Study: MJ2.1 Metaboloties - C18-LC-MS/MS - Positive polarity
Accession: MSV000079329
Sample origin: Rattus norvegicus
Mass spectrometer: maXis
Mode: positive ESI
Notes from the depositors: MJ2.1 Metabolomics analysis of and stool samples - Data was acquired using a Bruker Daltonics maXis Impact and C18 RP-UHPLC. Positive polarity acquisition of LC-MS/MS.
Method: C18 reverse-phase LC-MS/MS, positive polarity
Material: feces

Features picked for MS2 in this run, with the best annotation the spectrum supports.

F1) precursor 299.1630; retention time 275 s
strong (>30%): 155.0856 [C12H11+] 299.1636 [C19H23O3+ (precursor)] 253.1585 [C18H21O+]
medium (5-30%): 211.1486 [C16H19+] 252.1833 145.1012 [C11H13+] 95.0856 [C7H11+] 107.0856 [C8H11+] 146.1049 197.0965 [C14H13O+] 109.1012 [C8H13+] 209.1328 [C16H17+] 253.1860 131.0860 [C10H11+]
weak (<5%): 253.1936 238.1355 159.0803 [C11H11O+] 121.1014 [C9H13+] 211.1121 [C15H15O+] 81.0702 [C6H9+] 171.1167 [C13H15+] 235.1475 125.0962 93.0700 67.0545 167.1092 159.1172 91.9308 124.9398 110.9901 197.1307 267.1404 69.0702
-> Ion formula C19H23O3+; adduct and structure open. Possibly formed in the source.

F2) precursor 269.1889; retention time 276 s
strong (>30%): 251.1805 [C19H23+] 269.1897 [C19H25O+ (precursor)] 195.1167 [C15H15+]
medium (5-30%): 95.0855 [C7H11+] 223.1476 [C17H19+] 81.0699 [C6H9+] 56.9653 236.1558 [C18H20+•] 97.9912 175.1116 [C12H15O+] 189.1269 [C13H17O+] 69.0703 [C5H9+] 83.0857 [C6H11+] 216.7875 197.0911 116.0019 97.1011 [C7H13+] 101.0203 114.9691
weak (<5%): 76.0783
-> Ion formula C19H25O+; adduct and structure open.

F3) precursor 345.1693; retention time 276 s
strong (>30%): 217.0860 [C13H13O3+] 345.1697 [C20H25O5+ (precursor)]
medium (5-30%): 299.1634 [C19H23O3+] 253.1586 [C18H21O+] 229.0862 [C14H13O3+] 157.1012 [C12H13+] 177.0547 [C10H9O3+] 218.0892 243.1012 [C15H15O3+]
-> Ion formula C20H25O5+; adduct and structure open.

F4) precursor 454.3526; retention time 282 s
strong (>30%): 401.3054 [C26H41O3+] 383.2953 [C26H39O2+] 147.1168 [C11H15+] 207.1382 [C13H19O2+] 107.0854 [C8H11+] 95.0856 [C7H11+] 119.0853 [C9H11+] 93.0699 [C7H9+]
medium (5-30%): 109.1010 [C8H13+] 105.0699 [C8H9+] 81.0700 [C6H9+] 121.1011 [C9H13+] 191.1066 [C12H15O2+] 213.1644 [C16H21+] 133.1010 [C10H13+] 135.1170 [C10H15+] 157.1008 [C12H13+] 355.2656 171.1168 [C13H15+] 173.1327 [C13H17+] 161.1325 [C12H17+] 365.2816 251.1801 187.1105 169.1015 [C13H13+] 211.1474 [C16H19+] 69.0703 [C5H9+] 129.0909 [C7H13O2+] 145.1013 [C11H13+] 131.0856 [C10H11+] 122.0308 67.0544 [C5H7+] 111.0796 [C7H11O+] 83.0860 [C6H11+]
-> C26H48NO5+; most likely C26H44O5 as [M+NH4]+. No structure assigned.
Ranked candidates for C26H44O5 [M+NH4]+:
- CCC1C(O)C2C(CCC3(C)C2CC(O)C3C(C)CCC(=O)O)C2(C)CCC(O)CC12, p=11%
- CCC1C(O)C2C3CCC(C(C)CCC(=O)O)C3(C)CC(O)C2C2(C)CCC(O)CC12, p=9%
- something else, p=80%

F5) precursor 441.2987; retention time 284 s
strong (>30%): 109.1012 [C8H13+] 95.0854 [C7H11+] 107.0854 [C8H11+] 81.0698 [C6H9+] 423.2881 [C28H39O3+] 93.0699 [C7H9+] 121.1012 [C9H13+] 69.0702 [C5H9+] 147.1162 [C11H15+]
medium (5-30%): 67.0545 [C5H7+] 185.1315 157.1017 [C12H13+] 145.1016 [C11H13+] 133.1006 [C10H13+] 277.1425 [C16H21O4+] 159.1162 [C12H15+] 123.1163 [C9H15+] 165.0912 [C10H13O2+] 357.2044 169.1010 [C13H13+] 405.2753 290.3169 377.2411 55.0545 [C4H7+] 149.0961 [C10H13O+] 173.1314 201.2366 304.6973 318.8709 206.9751 175.1135 225.1306 117.0694 [C9H9+] 83.8716 70.0605 91.0541 [C7H7+]
-> Ion formula C28H41O4+; adduct and structure open.

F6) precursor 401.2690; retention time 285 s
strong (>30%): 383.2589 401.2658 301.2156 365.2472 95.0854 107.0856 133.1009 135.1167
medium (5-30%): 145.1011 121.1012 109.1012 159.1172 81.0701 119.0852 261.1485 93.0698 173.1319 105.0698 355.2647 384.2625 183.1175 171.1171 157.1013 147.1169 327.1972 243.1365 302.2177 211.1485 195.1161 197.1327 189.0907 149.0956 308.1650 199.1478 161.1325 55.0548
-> Not annotated.

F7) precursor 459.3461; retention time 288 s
strong (>30%): 95.0857 [C7H11+] 109.1012 [C8H13+] 81.0700 [C6H9+] 159.1172 [C12H15+] 441.3360 [C29H45O3+] 121.1013 [C9H13+] 107.0853 [C8H11+] 423.3275 [C29H43O2+] 173.1328 [C13H17+] 135.1168 [C10H15+] 161.1330 [C12H17+] 133.1014 [C10H13+] 93.0698 [C7H9+]
medium (5-30%): 199.1487 [C15H19+] 147.1166 [C11H15+] 69.0703 171.1163 [C13H15+] 213.1632 125.0961 [C8H13O+] 123.1168 [C9H15+] 145.1017 [C11H13+] 157.1017 [C12H13+] 255.2112 [C19H27+] 413.3073 97.0648 [C6H9O+] 211.1484 [C16H19+] 119.0853 [C9H11+] 151.1111 [C10H15O+] 201.1636 187.1479 [C14H19+] 149.0959 [C10H13O+] 397.2336 109.1080 225.0159 131.0854 [C10H11+] 149.1324 [C11H17+]
-> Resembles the [M+H-H2O]+ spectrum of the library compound (CC1CC(C(O)C(C)(C)O)OC2CC3(C)C4(C)CCC5C(C)(C)C(=O)CCC5(C)C4CCC3(O)C12O, m/z 489.3575); the precursor differs by -CH2O. 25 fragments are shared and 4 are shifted. That gives C29H47O4+. The formula is firmer than the structure.

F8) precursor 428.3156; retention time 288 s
strong (>30%): 428.3160 [C27H42NO3+ (precursor)] 72.0811 [C4H10N+]
medium (5-30%): 91.0543 [C7H7+] 336.2529 [C20H34NO3+]
weak (<5%): 300.1955 [C19H26NO2+] 69.0702 [C5H9+] 116.1070 [C6H14NO+] 95.0855 [C7H11+] 81.0700 [C6H9+] 109.1013 159.1173 157.1011 111.1171 93.0697 133.1013 119.0854 123.1162 58.0656 145.1008 135.1166
-> Ion formula C27H42NO3+; adduct and structure open.

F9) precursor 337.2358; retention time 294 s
strong (>30%): 273.2208 [C19H29O+] 147.1168 [C11H15+] 193.1221 [C12H17O2+] 300.2410 149.1328 [C11H17+] 255.2102 [C19H27+] 121.1011 [C9H13+] 81.0699 [C6H9+] 109.1011 [C8H13+] 107.0854 [C8H11+] 135.1167 [C10H15+] 95.0856 [C7H11+] 165.0909 [C10H13O2+] 301.2148
medium (5-30%): 291.2317 [C19H31O2+] 161.1325 [C12H17+] 133.1013 [C10H13+] 123.1168 [C9H15+] 199.1480 282.2289 159.1166 [C12H15+] 93.0698 [C7H9+] 139.1118 [C9H15O+] 119.0856 [C9H11+] 105.0700 [C8H9+] 150.1357 319.2265 [C20H31O3+] 179.1067 [C11H15O2+] 256.2133 174.1359 148.1199 125.0963 [C8H13O+] 145.1009 [C11H13+] 160.1201 318.2487 122.1049
-> C20H33O4+; most likely C20H32O4 as [M+H]+. No structure assigned.

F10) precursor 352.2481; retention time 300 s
strong (>30%): 289.2156 [C19H29O2+]
medium (5-30%): 271.2052 [C19H27O+] 157.1011 [C12H13+] 147.1171 [C11H15+] 335.2204 [C20H31O4+] 193.1223 [C12H17O2+] 95.0854 [C7H11+] 253.1951 [C19H25+] 81.0701 [C6H9+] 93.0698 [C7H9+] 299.1991 229.1947 [C17H25+] 159.1165 [C12H15+] 107.0855 [C8H11+] 121.1011 [C9H13+] 209.1335 145.1020 [C11H13+] 197.1325 189.1264 [C13H17O+] 133.1015 [C10H13+] 105.0333 [C7H5O+] 109.1005 [C8H13+]
weak (<5%): 256.0434 139.1127 [C9H15O+] 67.0544 [C5H7+] 119.0855 [C9H11+] 143.0851 [C11H11+] 98.0031 57.0566 60.9528
-> C20H34NO4+; most likely C20H30O4 as [M+NH4]+. No structure assigned.

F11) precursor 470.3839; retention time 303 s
strong (>30%): 399.3265 [C27H43O2+] 381.3153 [C27H41O+] 417.3366 [C27H45O3+]
medium (5-30%): 400.3295 145.1011 [C11H13+] 253.1947 [C19H25+] 109.1012 [C8H13+] 159.1169 [C12H15+] 95.0856 [C7H11+] 429.2610 363.3058 213.1637 [C16H21+] 173.1327 [C13H17+] 121.1012 [C9H13+] 107.0855 [C8H11+] 105.0699 [C8H9+] 255.2099 [C19H27+] 161.1326 [C12H17+] 123.1167 [C9H15+] 147.1167 [C11H15+] 133.1008 [C10H13+] 399.2780
weak (<5%): 382.3156 171.1169 [C13H15+] 447.2472 241.1953 [C18H25+] 69.0700 81.0701 [C6H9+] 135.1165 [C10H15+] 201.1641 [C15H21+] 189.1632 [C14H21+] 125.0962 209.7645 131.0853 [C10H11+] 140.0685
-> Level 3: related to the [M+NH4]+ ion of trihydroxycholestanoic acid, CC(CCCC(C)C1CCC2C3C(O)CC4CC(O)CCC4(C)C3CC(O)C12C)C(=O)O, with +H2 (+2.0157 Da). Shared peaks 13, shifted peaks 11. Likely C27H48O5, observed as [M+NH4]+. Treat the relationship as a lead only.

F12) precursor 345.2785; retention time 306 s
strong (>30%): 255.2105 [C19H27+] 273.2210 [C19H29O+]
medium (5-30%): 345.2789 [C23H37O2+ (precursor)] 119.0161 159.1170 [C12H15+] 327.2676 [C23H35O+] 173.1328 [C13H17+] 309.2581 [C23H33+] 81.0699 [C6H9+] 256.2141 161.1324 [C12H17+] 107.0853 [C8H11+]
weak (<5%): 119.0854 [C9H11+] 147.1166 [C11H15+] 120.0194 73.0287 [C3H5O2+] 145.1012 121.1013 274.2255
-> Ion formula C23H37O2+; adduct and structure open.

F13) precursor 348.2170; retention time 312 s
strong (>30%): 285.1852 [C19H25O2+] 331.2256 91.0544 [C7H7+] 203.1068 [C13H15O2+] 256.2647
medium (5-30%): 348.2167 [C20H30NO4+ (precursor)] 85.0652 [C5H9O+] 58.0657 [C3H8N+] 133.1015 [C10H13+] 119.0861 [C9H11+] 179.1298 [C11H17NO+•] 329.2501 93.0699 [C7H9+] 106.1089 199.9968 67.0547 [C5H7+]
-> Ion formula C20H30NO4+; adduct and structure open.
Ranked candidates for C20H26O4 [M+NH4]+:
- Carnosol, CC(C)c1cc2c(c(O)c1O)C13CCCC(C)(C)C1CC2OC3=O, p=30%
- CC(C)c1cc(O)c2c(c1O)C1CC3C(C)(C)CCCC23C(=O)O1, p=3%
- something else, p=67%

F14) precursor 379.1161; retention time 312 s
strong (>30%): 285.0761 [C16H13O5+] 183.0292 [C8H7O5+] 165.0187 [C8H5O4+] 273.0759 [C15H13O5+]
medium (5-30%): 107.0490 [C7H7O+] 214.8020 127.0386 [C6H7O3+] 275.6935 179.0926 313.6849 153.0186 [C7H5O4+] 81.0704 [C6H9+]
weak (<5%): 107.0854 [C8H11+] 136.0312
-> C22H19O6+; most likely C22H18O6 as [M+H]+. No structure assigned.
Ranked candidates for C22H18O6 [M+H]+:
- Phelligrin A, O=C1CC(c2ccc(O)cc2)Oc2cc(O)c(Cc3ccccc3O)c(O)c21, p=13%
- O=C1CC(c2ccc(O)cc2)Oc2c(Cc3ccccc3O)c(O)cc(O)c21 (in silico), p=4%
- something else, p=83%

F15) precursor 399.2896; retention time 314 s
strong (>30%): 357.2792 [C24H37O2+] 358.2825 381.2773 215.1799 [C16H23+] 107.0857 [C8H11+] 95.0854 [C7H11+] 109.1013 [C8H13+]
medium (5-30%): 121.1013 [C9H13+] 81.0702 [C6H9+] 161.1325 [C12H17+] 135.1169 [C10H15+] 147.1167 [C11H15+] 127.1118 [C8H15O+] 119.0857 [C9H11+] 145.1013 [C11H13+] 149.1326 [C11H17+] 159.1167 [C12H15+] 133.1012 [C10H13+] 247.1694 [C16H23O2+] 105.0701 [C8H9+] 187.1479 [C14H19+] 93.0699 [C7H9+] 175.1480 [C13H19+] 71.0858 [C5H11+] 147.0652 123.1168 [C9H15+] 275.2011 [C18H27O2+] 225.1634 [C17H21+] 57.0705 [C4H9+] 229.1945 [C17H25+] 201.1638 [C15H21+] 69.0701 [C5H9+] 83.0857 [C6H11+] 189.1640 [C14H21+] 185.1325 [C14H17+] 216.1837
-> Ion formula C26H39O3+; adduct and structure open.

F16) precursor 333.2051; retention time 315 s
strong (>30%): 333.2048 [C20H29O4+ (precursor)] 287.1999 [C19H27O2+]
medium (5-30%): 315.1946 [C20H27O3+] 269.1896 [C19H25O+] 149.1326 [C11H17+] 297.1847 [C20H25O2+] 135.1171 [C10H15+] 107.0854 [C8H11+] 241.1950 [C18H25+] 149.0963 [C10H13O+] 109.1014 [C8H13+] 95.0858
weak (<5%): 81.0704 121.1011 [C9H13+] 147.1170 [C11H15+] 149.0596 251.1799 [C19H23+] 153.0912 93.0702 123.1179 145.1012 [C11H13+] 105.0699 [C8H9+] 121.0651 [C8H9O+] 164.2065
-> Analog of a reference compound (C=CC1(C)CC(O)C2(CCC3C(C)(C(=O)O)CCCC3(C)C2=O)C1); mass difference -2.0157, -H2. 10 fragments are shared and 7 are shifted. Formula C20H28O4, [M+H]+. Most simply two fewer hydrogens (one more ring or double bond), position undetermined. The formula is firmer than the structure.

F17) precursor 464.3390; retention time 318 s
strong (>30%): 428.3174 [C27H42NO3+] 90.0550 [C3H8NO2+] 81.0700 [C6H9+] 149.0962 339.2691 [C24H35O+] 107.0854 [C8H11+] 109.1012 [C8H13+] 135.1164 [C10H15+] 133.1012 [C10H13+] 75.0265 95.0854 [C7H11+] 309.2569 159.1170 [C12H15+]
medium (5-30%): 161.1325 [C12H17+] 319.2398 145.1015 [C11H13+] 199.1480 [C15H19+] 215.1792 [C16H23+] 446.3085 147.1170 [C11H15+] 173.1328 [C13H17+] 149.1323 [C11H17+] 337.2529 321.2566 [C24H33+] 93.0697 [C7H9+] 157.1010 [C12H13+] 67.0546 255.2104 119.0854 [C9H11+] 213.1635 [C16H21+] 185.1329 [C14H17+] 105.0700 [C8H9+] 121.1012 [C9H13+] 131.0856 [C10H11+] 69.0703 227.1799 [C17H23+]
-> Tentative: Ala-DCA (C27H45NO5, [M+H]+), CC(NC(=O)CCC(C)C1CCC2C3CCC4CC(O)CCC4(C)C3CC(O)C12C)C(=O)O, or a close isomer. Could also be Alanine conjugated chenodeoxycholic acid (CC(NC(=O)CCC(C)C1CCC2C3C(O)CC4CC(O)CCC4(C)C3CCC12C)C(=O)O).

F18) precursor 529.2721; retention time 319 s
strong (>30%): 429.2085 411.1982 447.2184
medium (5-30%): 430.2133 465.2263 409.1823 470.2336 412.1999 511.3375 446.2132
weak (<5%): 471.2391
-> Unknown.
